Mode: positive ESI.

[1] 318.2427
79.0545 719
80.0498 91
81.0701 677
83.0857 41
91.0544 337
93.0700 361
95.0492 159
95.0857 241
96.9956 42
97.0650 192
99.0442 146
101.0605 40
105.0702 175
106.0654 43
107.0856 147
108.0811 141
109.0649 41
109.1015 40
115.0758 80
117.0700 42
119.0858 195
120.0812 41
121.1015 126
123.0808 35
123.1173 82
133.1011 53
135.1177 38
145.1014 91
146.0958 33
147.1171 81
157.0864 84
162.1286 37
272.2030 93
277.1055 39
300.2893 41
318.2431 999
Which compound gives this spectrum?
Tentative composition C20H32NO2+. Estimated probability 0.88. Observed at 13.3 min.
Peaks: m/z 318.2431 precursor | m/z 162.1286 C11H16N+ | m/z 147.1171 C11H15+ | m/z 146.0958 C10H12N+ | m/z 145.1014 C11H13+ | m/z 135.1177 C10H15+ | m/z 133.1011 C10H13+ | m/z 123.1173 C9H15+ | m/z 123.0808 C8H11O+ | m/z 121.1015 C9H13+ | m/z 120.0812 C8H10N+ | m/z 119.0858 C9H11+ | m/z 117.0700 C9H9+ | m/z 115.0758 C6H11O2+ | m/z 109.1015 C8H13+ | m/z 109.0649 C7H9O+ | m/z 108.0811 C7H10N+ | m/z 107.0856 C8H11+ | m/z 106.0654 C7H8N+ | m/z 105.0702 C8H9+ | m/z 101.0605 C5H9O2+ | m/z 99.0442 C5H7O2+ | m/z 97.0650 C6H9O+ | m/z 95.0857 C7H11+ | m/z 95.0492 C6H7O+ | m/z 93.0700 C7H9+ | m/z 91.0544 C7H7+ | m/z 83.0857 C6H11+ | m/z 81.0701 C6H9+ | m/z 80.0498 C5H6N+ | m/z 79.0545 C6H7+

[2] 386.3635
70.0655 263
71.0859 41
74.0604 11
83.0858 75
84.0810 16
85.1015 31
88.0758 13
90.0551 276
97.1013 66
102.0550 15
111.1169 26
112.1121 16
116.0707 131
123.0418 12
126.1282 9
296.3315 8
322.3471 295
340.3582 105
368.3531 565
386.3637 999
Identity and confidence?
C23H48NO3+; most likely C23H47NO3 as [M+H]+. No structure assigned. Likely class: Carboxylic acids and derivatives. Estimated probability 0.99. Observed at 13.3 min.
Peaks: m/z 386.3637 precursor | m/z 368.3531 C23H46NO2+ (H2O lost) | m/z 340.3582 C22H46NO+ (CH2O2 lost) | m/z 322.3471 C22H44N+ (CH2O2 + H2O lost) | m/z 116.0707 C5H10NO2+ | m/z 111.1169 C8H15+ | m/z 97.1013 C7H13+ | m/z 90.0551 C3H8NO2+ | m/z 85.1015 C6H13+ | m/z 83.0858 C6H11+ | m/z 71.0859 C5H11+ | m/z 70.0655 C4H8N+

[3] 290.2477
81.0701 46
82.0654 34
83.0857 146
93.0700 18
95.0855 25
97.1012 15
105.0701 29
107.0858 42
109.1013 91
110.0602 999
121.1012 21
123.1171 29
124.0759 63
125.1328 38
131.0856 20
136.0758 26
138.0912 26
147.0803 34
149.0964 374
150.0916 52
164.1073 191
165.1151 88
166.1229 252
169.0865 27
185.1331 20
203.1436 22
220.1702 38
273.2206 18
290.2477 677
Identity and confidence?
C19H32NO+; most likely C19H31NO as [M+H]+. No structure assigned. Estimated probability 0.74. Observed at 13.3 min.
Peaks: m/z 290.2477 precursor | m/z 166.1229 C10H16NO+ | m/z 164.1073 C10H14NO+ | m/z 150.0916 C9H12NO+ | m/z 149.0964 C10H13O+ | m/z 124.0759 C7H10NO+ | m/z 110.0602 C6H8NO+ | m/z 109.1013 C8H13+ | m/z 107.0858 C8H11+ | m/z 83.0857 C6H11+ | m/z 81.0701 C6H9+

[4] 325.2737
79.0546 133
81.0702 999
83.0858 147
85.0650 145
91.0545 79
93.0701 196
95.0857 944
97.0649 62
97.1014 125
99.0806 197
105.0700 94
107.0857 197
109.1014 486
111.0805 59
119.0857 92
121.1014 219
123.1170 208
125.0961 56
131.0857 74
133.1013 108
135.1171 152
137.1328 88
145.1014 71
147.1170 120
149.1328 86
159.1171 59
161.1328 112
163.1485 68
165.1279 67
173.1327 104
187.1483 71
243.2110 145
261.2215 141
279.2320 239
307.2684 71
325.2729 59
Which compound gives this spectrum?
The ion is C20H37O3+. Estimated probability 1.00. Observed at 13.4 min.
Peaks: m/z 325.2729 precursor | m/z 279.2320 C18H31O2+ (C2H6O lost) | m/z 261.2215 C18H29O+ (C2H8O2 lost) | m/z 243.2110 C18H27+ (C2H10O3 lost) | m/z 173.1327 C13H17+ | m/z 165.1279 C11H17O+ | m/z 163.1485 C12H19+ | m/z 161.1328 C12H17+ | m/z 159.1171 C12H15+ | m/z 149.1328 C11H17+ | m/z 147.1170 C11H15+ | m/z 145.1014 C11H13+ | m/z 137.1328 C10H17+ | m/z 135.1171 C10H15+ | m/z 133.1013 C10H13+ | m/z 131.0857 C10H11+ | m/z 125.0961 C8H13O+ | m/z 123.1170 C9H15+ | m/z 121.1014 C9H13+ | m/z 119.0857 C9H11+ | m/z 111.0805 C7H11O+ | m/z 109.1014 C8H13+ | m/z 107.0857 C8H11+ | m/z 105.0700 C8H9+ | m/z 99.0806 C6H11O+ | m/z 97.1014 C7H13+ | m/z 97.0649 C6H9O+ | m/z 95.0857 C7H11+ | m/z 93.0701 C7H9+ | m/z 91.0545 C7H7+ | m/z 85.0650 C5H9O+ | m/z 83.0858 C6H11+ | m/z 81.0702 C6H9+ | m/z 79.0546 C6H7+

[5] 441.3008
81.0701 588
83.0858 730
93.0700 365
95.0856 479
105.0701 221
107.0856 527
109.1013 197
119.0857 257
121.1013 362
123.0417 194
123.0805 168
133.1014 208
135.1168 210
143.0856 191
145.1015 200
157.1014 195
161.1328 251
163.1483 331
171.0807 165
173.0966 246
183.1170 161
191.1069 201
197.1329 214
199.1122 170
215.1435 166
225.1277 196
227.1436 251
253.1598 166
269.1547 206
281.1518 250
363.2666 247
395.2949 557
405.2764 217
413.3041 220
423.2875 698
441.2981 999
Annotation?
The ion is C28H41O4+. Estimated probability 0.97. Observed at 13.4 min.
Peaks: m/z 441.2981 precursor | m/z 413.3041 C27H41O3+ (CO lost) | m/z 395.2949 C27H39O2+ (CH2O2 lost) | m/z 269.1547 C18H21O2+ | m/z 253.1598 C18H21O+ | m/z 227.1436 C16H19O+ | m/z 225.1277 C16H17O+ | m/z 215.1435 C15H19O+ | m/z 199.1122 C14H15O+ | m/z 197.1329 C15H17+ | m/z 191.1069 C12H15O2+ | m/z 183.1170 C14H15+ | m/z 173.0966 C12H13O+ | m/z 171.0807 C12H11O+ | m/z 163.1483 C12H19+ | m/z 161.1328 C12H17+ | m/z 157.1014 C12H13+ | m/z 145.1015 C11H13+ | m/z 143.0856 C11H11+ | m/z 135.1168 C10H15+ | m/z 133.1014 C10H13+ | m/z 123.0805 C8H11O+ | m/z 121.1013 C9H13+ | m/z 119.0857 C9H11+ | m/z 109.1013 C8H13+ | m/z 107.0856 C8H11+ | m/z 105.0701 C8H9+ | m/z 95.0856 C7H11+ | m/z 93.0700 C7H9+ | m/z 83.0858 C6H11+ | m/z 81.0701 C6H9+

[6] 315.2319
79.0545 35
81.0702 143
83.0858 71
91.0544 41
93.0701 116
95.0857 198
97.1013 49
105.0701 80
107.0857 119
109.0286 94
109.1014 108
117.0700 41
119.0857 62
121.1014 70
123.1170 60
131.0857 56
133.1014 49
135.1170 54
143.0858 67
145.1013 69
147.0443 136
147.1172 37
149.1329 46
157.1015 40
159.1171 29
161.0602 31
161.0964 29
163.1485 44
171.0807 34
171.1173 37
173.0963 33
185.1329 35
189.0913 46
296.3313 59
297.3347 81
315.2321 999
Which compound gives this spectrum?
The ion is C21H31O2+. Estimated probability 1.00. Observed at 13.5 min.
Peaks: m/z 315.2321 precursor | m/z 189.0913 C12H13O2+ | m/z 185.1329 C14H17+ | m/z 173.0963 C12H13O+ | m/z 171.1173 C13H15+ | m/z 171.0807 C12H11O+ | m/z 163.1485 C12H19+ | m/z 161.0964 C11H13O+ | m/z 161.0602 C10H9O2+ | m/z 159.1171 C12H15+ | m/z 157.1015 C12H13+ | m/z 149.1329 C11H17+ | m/z 147.1172 C11H15+ | m/z 147.0443 C9H7O2+ | m/z 145.1013 C11H13+ | m/z 143.0858 C11H11+ | m/z 135.1170 C10H15+ | m/z 133.1014 C10H13+ | m/z 131.0857 C10H11+ | m/z 123.1170 C9H15+ | m/z 121.1014 C9H13+ | m/z 119.0857 C9H11+ | m/z 117.0700 C9H9+ | m/z 109.1014 C8H13+ | m/z 109.0286 C6H5O2+ | m/z 107.0857 C8H11+ | m/z 105.0701 C8H9+ | m/z 97.1013 C7H13+ | m/z 95.0857 C7H11+ | m/z 93.0701 C7H9+ | m/z 91.0544 C7H7+ | m/z 83.0858 C6H11+ | m/z 81.0702 C6H9+ | m/z 79.0545 C6H7+

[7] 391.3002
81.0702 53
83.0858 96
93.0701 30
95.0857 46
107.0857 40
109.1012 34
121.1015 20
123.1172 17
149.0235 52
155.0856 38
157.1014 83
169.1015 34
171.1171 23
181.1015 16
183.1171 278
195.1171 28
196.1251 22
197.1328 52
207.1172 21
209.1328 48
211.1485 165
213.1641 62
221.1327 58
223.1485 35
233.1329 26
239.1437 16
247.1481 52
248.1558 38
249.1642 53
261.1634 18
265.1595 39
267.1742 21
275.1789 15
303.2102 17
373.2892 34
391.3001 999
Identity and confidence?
The ion is C28H39O+. Estimated probability 0.92. Observed at 13.5 min.
Peaks: m/z 391.3001 precursor | m/z 373.2892 C28H37+ (H2O lost) | m/z 303.2102 C23H27+ (C5H12O lost) | m/z 275.1789 C21H23+ | m/z 267.1742 C19H23O+ | m/z 265.1595 C19H21O+ | m/z 261.1634 C20H21+ | m/z 249.1642 C19H21+ | m/z 248.1558 C19H20+• | m/z 247.1481 C19H19+ | m/z 239.1437 C17H19O+ | m/z 233.1329 C18H17+ | m/z 223.1485 C17H19+ | m/z 221.1327 C17H17+ | m/z 213.1641 C16H21+ | m/z 211.1485 C16H19+ | m/z 209.1328 C16H17+ | m/z 207.1172 C16H15+ | m/z 197.1328 C15H17+ | m/z 195.1171 C15H15+ | m/z 183.1171 C14H15+ | m/z 181.1015 C14H13+ | m/z 171.1171 C13H15+ | m/z 169.1015 C13H13+ | m/z 157.1014 C12H13+ | m/z 155.0856 C12H11+ | m/z 123.1172 C9H15+ | m/z 121.1015 C9H13+ | m/z 109.1012 C8H13+ | m/z 107.0857 C8H11+ | m/z 95.0857 C7H11+ | m/z 93.0701 C7H9+ | m/z 83.0858 C6H11+ | m/z 81.0702 C6H9+

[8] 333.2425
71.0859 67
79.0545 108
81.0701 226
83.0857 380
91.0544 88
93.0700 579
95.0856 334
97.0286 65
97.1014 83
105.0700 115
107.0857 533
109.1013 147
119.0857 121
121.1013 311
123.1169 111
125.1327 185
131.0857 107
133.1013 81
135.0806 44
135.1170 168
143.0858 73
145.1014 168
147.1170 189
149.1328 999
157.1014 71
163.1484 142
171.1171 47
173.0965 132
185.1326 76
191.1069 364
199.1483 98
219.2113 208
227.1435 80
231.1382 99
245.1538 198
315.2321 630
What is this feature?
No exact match. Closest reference: FA 18:3;O ([M+H-H2O]+ 277.2162), shifted by +56.0262 (+C3H4O). Ion formula C21H33O3+. The link is tentative. Observed at 13.5 min.
Peaks: m/z 315.2321 C21H31O2+ (H2O lost) | m/z 231.1382 C15H19O2+ | m/z 199.1483 C15H19+ | m/z 185.1326 C14H17+ | m/z 171.1171 C13H15+ | m/z 163.1484 C12H19+ | m/z 149.1328 C11H17+ | m/z 147.1170 C11H15+ | m/z 145.1014 C11H13+ | m/z 143.0858 C11H11+ | m/z 135.1170 C10H15+ | m/z 135.0806 C9H11O+ | m/z 133.1013 C10H13+ | m/z 131.0857 C10H11+ | m/z 123.1169 C9H15+ | m/z 121.1013 C9H13+ | m/z 119.0857 C9H11+ | m/z 109.1013 C8H13+ | m/z 107.0857 C8H11+ | m/z 105.0700 C8H9+ | m/z 97.1014 C7H13+ | m/z 95.0856 C7H11+ | m/z 93.0700 C7H9+ | m/z 91.0544 C7H7+ | m/z 83.0857 C6H11+ | m/z 81.0701 C6H9+ | m/z 79.0545 C6H7+

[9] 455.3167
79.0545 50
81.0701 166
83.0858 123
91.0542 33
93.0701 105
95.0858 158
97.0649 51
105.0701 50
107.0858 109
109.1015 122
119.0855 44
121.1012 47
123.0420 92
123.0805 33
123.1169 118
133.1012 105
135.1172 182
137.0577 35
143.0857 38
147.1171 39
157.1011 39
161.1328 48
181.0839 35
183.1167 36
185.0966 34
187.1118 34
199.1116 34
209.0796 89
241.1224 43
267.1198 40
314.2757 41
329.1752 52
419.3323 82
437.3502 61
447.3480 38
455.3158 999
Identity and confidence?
The ion is C29H43O4+. Estimated probability 0.91. Observed at 13.6 min.
Peaks: m/z 455.3158 precursor | m/z 329.1752 C20H25O4+ | m/z 241.1224 C16H17O2+ | m/z 199.1116 C14H15O+ | m/z 187.1118 C13H15O+ | m/z 185.0966 C13H13O+ | m/z 183.1167 C14H15+ | m/z 161.1328 C12H17+ | m/z 157.1011 C12H13+ | m/z 147.1171 C11H15+ | m/z 143.0857 C11H11+ | m/z 135.1172 C10H15+ | m/z 133.1012 C10H13+ | m/z 123.1169 C9H15+ | m/z 123.0805 C8H11O+ | m/z 121.1012 C9H13+ | m/z 119.0855 C9H11+ | m/z 109.1015 C8H13+ | m/z 107.0858 C8H11+ | m/z 105.0701 C8H9+ | m/z 97.0649 C6H9O+ | m/z 95.0858 C7H11+ | m/z 93.0701 C7H9+ | m/z 91.0542 C7H7+ | m/z 83.0858 C6H11+ | m/z 81.0701 C6H9+ | m/z 79.0545 C6H7+
Candidates for C29H42O4 [M+H]+, with the chance of each: C=C(CCC(C)C1CCC2C3CC(=O)C4=CC(=O)CCC4(C)C3CCC12C)C(C)C(=O)OC (in silico), p=0.06 | C=C(CCC(C)C1CCC2C3=C(C(=O)C(O)C21C)C1(C)CCC(=O)C(C)C1CC3=O)C(C)C (in silico), p=0.03 | Antcin A, C=C(CCC(C)C1CCC2C3=C(C(=O)CC21C)C1(C)CCC(=O)C(C)C1CC3)C(C)C(=O)O, p=0.03 | none of these, p=0.88

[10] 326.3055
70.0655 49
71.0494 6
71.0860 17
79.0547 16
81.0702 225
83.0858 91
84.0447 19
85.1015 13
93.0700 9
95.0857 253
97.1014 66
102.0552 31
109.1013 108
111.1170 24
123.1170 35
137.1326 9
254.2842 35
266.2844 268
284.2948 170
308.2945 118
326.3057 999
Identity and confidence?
The ion is C20H40NO2+. Estimated probability 1.00. Observed at 13.6 min.
Peaks: m/z 326.3057 precursor | m/z 308.2945 C20H38NO+ (H2O lost) | m/z 284.2948 C18H38NO+ (C2H2O lost) | m/z 266.2844 C18H36N+ (C2H4O2 lost) | m/z 254.2842 C17H36N+ (C3H4O2 lost) | m/z 123.1170 C9H15+ | m/z 111.1170 C8H15+ | m/z 109.1013 C8H13+ | m/z 102.0552 C4H8NO2+ | m/z 97.1014 C7H13+ | m/z 95.0857 C7H11+ | m/z 85.1015 C6H13+ | m/z 84.0447 C4H6NO+ | m/z 83.0858 C6H11+ | m/z 81.0702 C6H9+ | m/z 79.0547 C6H7+ | m/z 71.0860 C5H11+ | m/z 70.0655 C4H8N+

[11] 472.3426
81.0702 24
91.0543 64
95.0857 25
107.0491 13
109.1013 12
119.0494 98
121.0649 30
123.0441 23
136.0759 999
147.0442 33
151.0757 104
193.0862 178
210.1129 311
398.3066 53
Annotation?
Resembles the [M+H]+ spectrum of FA 18:2 amide of tyrosine (m/z 444.3108); the precursor differs by +C2H4. Likely C29H45NO4, observed as [M+H]+. Suggests C2H4 more (chain two carbons longer, or two methyls). Treat the relationship as a lead only. Observed at 13.8 min.
Peaks: m/z 210.1129 C11H16NO3+ | m/z 193.0862 C11H13O3+ | m/z 151.0757 C9H11O2+ | m/z 147.0442 C9H7O2+ | m/z 136.0759 C8H10NO+ | m/z 123.0441 C7H7O2+ | m/z 121.0649 C8H9O+ | m/z 119.0494 C8H7O+ | m/z 109.1013 C8H13+ | m/z 95.0857 C7H11+ | m/z 91.0543 C7H7+ | m/z 81.0702 C6H9+

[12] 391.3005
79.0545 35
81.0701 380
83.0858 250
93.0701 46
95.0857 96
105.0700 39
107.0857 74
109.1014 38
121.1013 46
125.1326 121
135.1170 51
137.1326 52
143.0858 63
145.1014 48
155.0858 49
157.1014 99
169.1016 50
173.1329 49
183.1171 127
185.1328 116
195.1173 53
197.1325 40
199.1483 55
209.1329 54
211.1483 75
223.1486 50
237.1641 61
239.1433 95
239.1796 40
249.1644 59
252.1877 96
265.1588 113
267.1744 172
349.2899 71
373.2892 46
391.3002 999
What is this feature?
Tentative composition C28H39O+. Estimated probability 0.55. Observed at 13.8 min.
Peaks: m/z 391.3002 precursor | m/z 373.2892 C28H37+ (H2O lost) | m/z 349.2899 C26H37+ (C2H2O lost) | m/z 267.1744 C19H23O+ | m/z 265.1588 C19H21O+ | m/z 252.1877 C19H24+• | m/z 249.1644 C19H21+ | m/z 239.1796 C18H23+ | m/z 239.1433 C17H19O+ | m/z 237.1641 C18H21+ | m/z 223.1486 C17H19+ | m/z 211.1483 C16H19+ | m/z 209.1329 C16H17+ | m/z 199.1483 C15H19+ | m/z 197.1325 C15H17+ | m/z 195.1173 C15H15+ | m/z 185.1328 C14H17+ | m/z 183.1171 C14H15+ | m/z 173.1329 C13H17+ | m/z 169.1016 C13H13+ | m/z 157.1014 C12H13+ | m/z 155.0858 C12H11+ | m/z 145.1014 C11H13+ | m/z 143.0858 C11H11+ | m/z 137.1326 C10H17+ | m/z 135.1170 C10H15+ | m/z 125.1326 C9H17+ | m/z 121.1013 C9H13+ | m/z 109.1014 C8H13+ | m/z 107.0857 C8H11+ | m/z 105.0700 C8H9+ | m/z 95.0857 C7H11+ | m/z 93.0701 C7H9+ | m/z 83.0858 C6H11+ | m/z 81.0701 C6H9+ | m/z 79.0545 C6H7+

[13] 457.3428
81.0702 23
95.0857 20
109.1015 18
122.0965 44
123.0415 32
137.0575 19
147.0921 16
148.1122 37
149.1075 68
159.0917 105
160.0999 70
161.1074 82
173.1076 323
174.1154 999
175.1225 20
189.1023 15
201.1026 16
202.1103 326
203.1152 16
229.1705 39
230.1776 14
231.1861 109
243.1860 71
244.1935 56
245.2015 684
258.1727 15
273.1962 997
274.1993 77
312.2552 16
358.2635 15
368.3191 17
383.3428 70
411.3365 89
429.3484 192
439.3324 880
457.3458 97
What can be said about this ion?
C28H45N2O3+; most likely C28H44N2O3 as [M+H]+. No structure assigned. Estimated probability 0.77. Observed at 13.9 min.
Peaks: m/z 457.3458 precursor | m/z 439.3324 C28H43N2O2+ (H2O lost) | m/z 429.3484 C27H45N2O2+ (CO lost) | m/z 411.3365 C27H43N2O+ (CH2O2 lost) | m/z 383.3428 C26H43N2+ (C2H2O3 lost) | m/z 273.1962 C17H25N2O+ | m/z 245.2015 C16H25N2+ | m/z 243.1860 C16H23N2+ | m/z 231.1861 C15H23N2+ | m/z 202.1103 C12H14N2O+• | m/z 174.1154 C11H14N2+• | m/z 173.1076 C11H13N2+ | m/z 161.1074 C10H13N2+ | m/z 159.0917 C10H11N2+ | m/z 149.1075 C9H13N2+ | m/z 122.0965 C8H12N+

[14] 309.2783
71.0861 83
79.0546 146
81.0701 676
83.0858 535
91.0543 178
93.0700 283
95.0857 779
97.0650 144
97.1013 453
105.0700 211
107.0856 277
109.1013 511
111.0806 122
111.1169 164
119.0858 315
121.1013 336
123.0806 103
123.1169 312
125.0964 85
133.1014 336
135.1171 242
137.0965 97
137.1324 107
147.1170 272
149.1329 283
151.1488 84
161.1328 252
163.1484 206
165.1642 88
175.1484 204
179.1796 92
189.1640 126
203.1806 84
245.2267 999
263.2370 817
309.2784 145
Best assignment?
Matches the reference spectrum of FA 18:2 ethyl ester: C20H36O2, ion [M+H]+. Belongs to fatty acid ester. Observed at 13.9 min.
Peaks: m/z 309.2784 precursor | m/z 263.2370 C18H31O+ (C2H6O lost) | m/z 245.2267 C18H29+ (C2H8O2 lost) | m/z 179.1796 C13H23+ | m/z 165.1642 C12H21+ | m/z 163.1484 C12H19+ | m/z 161.1328 C12H17+ | m/z 151.1488 C11H19+ | m/z 149.1329 C11H17+ | m/z 147.1170 C11H15+ | m/z 137.1324 C10H17+ | m/z 135.1171 C10H15+ | m/z 133.1014 C10H13+ | m/z 125.0964 C8H13O+ | m/z 123.1169 C9H15+ | m/z 123.0806 C8H11O+ | m/z 121.1013 C9H13+ | m/z 119.0858 C9H11+ | m/z 111.1169 C8H15+ | m/z 111.0806 C7H11O+ | m/z 109.1013 C8H13+ | m/z 107.0856 C8H11+ | m/z 105.0700 C8H9+ | m/z 97.1013 C7H13+ | m/z 97.0650 C6H9O+ | m/z 95.0857 C7H11+ | m/z 93.0700 C7H9+ | m/z 91.0543 C7H7+ | m/z 83.0858 C6H11+ | m/z 81.0701 C6H9+ | m/z 79.0546 C6H7+

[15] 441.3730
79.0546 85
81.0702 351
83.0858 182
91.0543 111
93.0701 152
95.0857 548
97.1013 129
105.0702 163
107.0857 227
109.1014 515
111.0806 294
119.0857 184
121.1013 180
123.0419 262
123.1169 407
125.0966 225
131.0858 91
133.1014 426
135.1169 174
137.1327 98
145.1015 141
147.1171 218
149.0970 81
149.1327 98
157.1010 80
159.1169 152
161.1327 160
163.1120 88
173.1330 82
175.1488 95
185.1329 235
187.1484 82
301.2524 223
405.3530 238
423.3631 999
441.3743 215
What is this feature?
The ion is C30H49O2+. Likely class: Steroids and steroid derivatives. Estimated probability 1.00. Observed at 13.9 min.
Peaks: m/z 441.3743 precursor | m/z 423.3631 C30H47O+ (H2O lost) | m/z 405.3530 C30H45+ (2 H2O lost) | m/z 301.2524 C21H33O+ | m/z 187.1484 C14H19+ | m/z 185.1329 C14H17+ | m/z 175.1488 C13H19+ | m/z 173.1330 C13H17+ | m/z 163.1120 C11H15O+ | m/z 161.1327 C12H17+ | m/z 159.1169 C12H15+ | m/z 157.1010 C12H13+ | m/z 149.1327 C11H17+ | m/z 149.0970 C10H13O+ | m/z 147.1171 C11H15+ | m/z 145.1015 C11H13+ | m/z 137.1327 C10H17+ | m/z 135.1169 C10H15+ | m/z 133.1014 C10H13+ | m/z 131.0858 C10H11+ | m/z 125.0966 C8H13O+ | m/z 123.1169 C9H15+ | m/z 121.1013 C9H13+ | m/z 119.0857 C9H11+ | m/z 111.0806 C7H11O+ | m/z 109.1014 C8H13+ | m/z 107.0857 C8H11+ | m/z 105.0702 C8H9+ | m/z 97.1013 C7H13+ | m/z 95.0857 C7H11+ | m/z 93.0701 C7H9+ | m/z 91.0543 C7H7+ | m/z 83.0858 C6H11+ | m/z 81.0702 C6H9+ | m/z 79.0546 C6H7+

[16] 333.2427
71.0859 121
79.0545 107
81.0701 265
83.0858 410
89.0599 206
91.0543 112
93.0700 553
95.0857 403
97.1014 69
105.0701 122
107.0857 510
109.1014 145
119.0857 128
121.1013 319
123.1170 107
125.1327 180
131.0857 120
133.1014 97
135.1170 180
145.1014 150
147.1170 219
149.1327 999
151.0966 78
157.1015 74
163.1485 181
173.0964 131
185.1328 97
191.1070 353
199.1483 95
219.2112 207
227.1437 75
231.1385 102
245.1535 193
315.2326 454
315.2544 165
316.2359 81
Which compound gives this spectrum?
The ion is C21H33O3+. Estimated probability 1.00. Observed at 13.9 min.
Peaks: m/z 315.2326 C21H31O2+ (H2O lost) | m/z 245.1535 C16H21O2+ (C5H12O lost) | m/z 231.1385 C15H19O2+ | m/z 219.2112 C16H27+ | m/z 199.1483 C15H19+ | m/z 191.1070 C12H15O2+ | m/z 185.1328 C14H17+ | m/z 173.0964 C12H13O+ | m/z 163.1485 C12H19+ | m/z 157.1015 C12H13+ | m/z 149.1327 C11H17+ | m/z 147.1170 C11H15+ | m/z 145.1014 C11H13+ | m/z 135.1170 C10H15+ | m/z 133.1014 C10H13+ | m/z 131.0857 C10H11+ | m/z 125.1327 C9H17+ | m/z 123.1170 C9H15+ | m/z 121.1013 C9H13+ | m/z 119.0857 C9H11+ | m/z 109.1014 C8H13+ | m/z 107.0857 C8H11+ | m/z 105.0701 C8H9+ | m/z 97.1014 C7H13+ | m/z 95.0857 C7H11+ | m/z 93.0700 C7H9+ | m/z 91.0543 C7H7+ | m/z 83.0858 C6H11+ | m/z 81.0701 C6H9+ | m/z 79.0545 C6H7+ | m/z 71.0859 C5H11+
Candidates for C21H32O3 [M+H]+, with the chance of each: Demethylincisterol A3, CC(C)C(C)C=CC(C)C1CCC2C3=CC(=O)OC3(O)CCC21C, p=0.32 | Fusariumin C, CCC(C)C(C)C=CC(C)C1CCC2=C(C(=O)O)C(=O)CCC21C, p=0.05 | none of these, p=0.63

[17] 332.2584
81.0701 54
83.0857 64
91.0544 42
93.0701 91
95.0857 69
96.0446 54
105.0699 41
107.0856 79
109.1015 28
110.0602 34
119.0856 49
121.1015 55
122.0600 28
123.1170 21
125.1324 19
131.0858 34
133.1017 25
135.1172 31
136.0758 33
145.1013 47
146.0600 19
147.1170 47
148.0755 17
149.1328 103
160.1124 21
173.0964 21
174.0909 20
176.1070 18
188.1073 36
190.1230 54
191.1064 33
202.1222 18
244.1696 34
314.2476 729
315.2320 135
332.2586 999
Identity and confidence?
C21H34NO2+; most likely C21H33NO2 as [M+H]+. No structure assigned. Estimated probability 0.83. Observed at 14.0 min.
Peaks: m/z 332.2586 precursor | m/z 315.2320 C21H31O2+ (NH3 lost) | m/z 314.2476 C21H32NO+ (H2O lost) | m/z 244.1696 C16H22NO+ (C5H12O lost) | m/z 191.1064 C12H15O2+ | m/z 190.1230 C12H16NO+ | m/z 188.1073 C12H14NO+ | m/z 149.1328 C11H17+ | m/z 147.1170 C11H15+ | m/z 145.1013 C11H13+ | m/z 136.0758 C8H10NO+ | m/z 135.1172 C10H15+ | m/z 131.0858 C10H11+ | m/z 121.1015 C9H13+ | m/z 119.0856 C9H11+ | m/z 110.0602 C6H8NO+ | m/z 107.0856 C8H11+ | m/z 105.0699 C8H9+ | m/z 96.0446 C5H6NO+ | m/z 95.0857 C7H11+ | m/z 93.0701 C7H9+ | m/z 91.0544 C7H7+ | m/z 83.0857 C6H11+ | m/z 81.0701 C6H9+
Candidates for C21H33NO2 [M+H]+, with the chance of each: CC(C)C(C)C=CC(C)C1CCC2C3=CC(=O)NC3(O)CCC21C (in silico), p=0.15 | none of these, p=0.85

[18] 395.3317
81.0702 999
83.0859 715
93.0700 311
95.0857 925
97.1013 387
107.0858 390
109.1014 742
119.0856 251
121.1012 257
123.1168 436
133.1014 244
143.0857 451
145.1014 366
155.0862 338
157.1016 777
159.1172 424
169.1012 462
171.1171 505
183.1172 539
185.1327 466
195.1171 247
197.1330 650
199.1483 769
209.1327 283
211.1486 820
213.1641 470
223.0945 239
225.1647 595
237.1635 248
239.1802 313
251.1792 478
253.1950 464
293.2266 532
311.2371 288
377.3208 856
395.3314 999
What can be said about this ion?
The ion is C28H43O+. Likely class: Steroids and steroid derivatives. Estimated probability 1.00. Observed at 14.0 min.
Peaks: m/z 395.3314 precursor | m/z 377.3208 C28H41+ (H2O lost) | m/z 311.2371 C22H31O+ (C6H12 lost) | m/z 293.2266 C22H29+ | m/z 253.1950 C19H25+ | m/z 251.1792 C19H23+ | m/z 239.1802 C18H23+ | m/z 237.1635 C18H21+ | m/z 225.1647 C17H21+ | m/z 213.1641 C16H21+ | m/z 211.1486 C16H19+ | m/z 209.1327 C16H17+ | m/z 199.1483 C15H19+ | m/z 197.1330 C15H17+ | m/z 195.1171 C15H15+ | m/z 185.1327 C14H17+ | m/z 183.1172 C14H15+ | m/z 171.1171 C13H15+ | m/z 169.1012 C13H13+ | m/z 159.1172 C12H15+ | m/z 157.1016 C12H13+ | m/z 155.0862 C12H11+ | m/z 145.1014 C11H13+ | m/z 143.0857 C11H11+ | m/z 133.1014 C10H13+ | m/z 123.1168 C9H15+ | m/z 121.1012 C9H13+ | m/z 119.0856 C9H11+ | m/z 109.1014 C8H13+ | m/z 107.0858 C8H11+ | m/z 97.1013 C7H13+ | m/z 95.0857 C7H11+ | m/z 93.0700 C7H9+ | m/z 83.0859 C6H11+ | m/z 81.0702 C6H9+

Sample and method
Organism: Penicillium
MS platform: Q Exactive
This injection: material: fungal Mycelia; method: Scherzo column, positive ESI, Q Exactive; time: 24 h; extract: methanol-water (1:1)
Project: Tomato Endophyte Positive Mode
MassIVE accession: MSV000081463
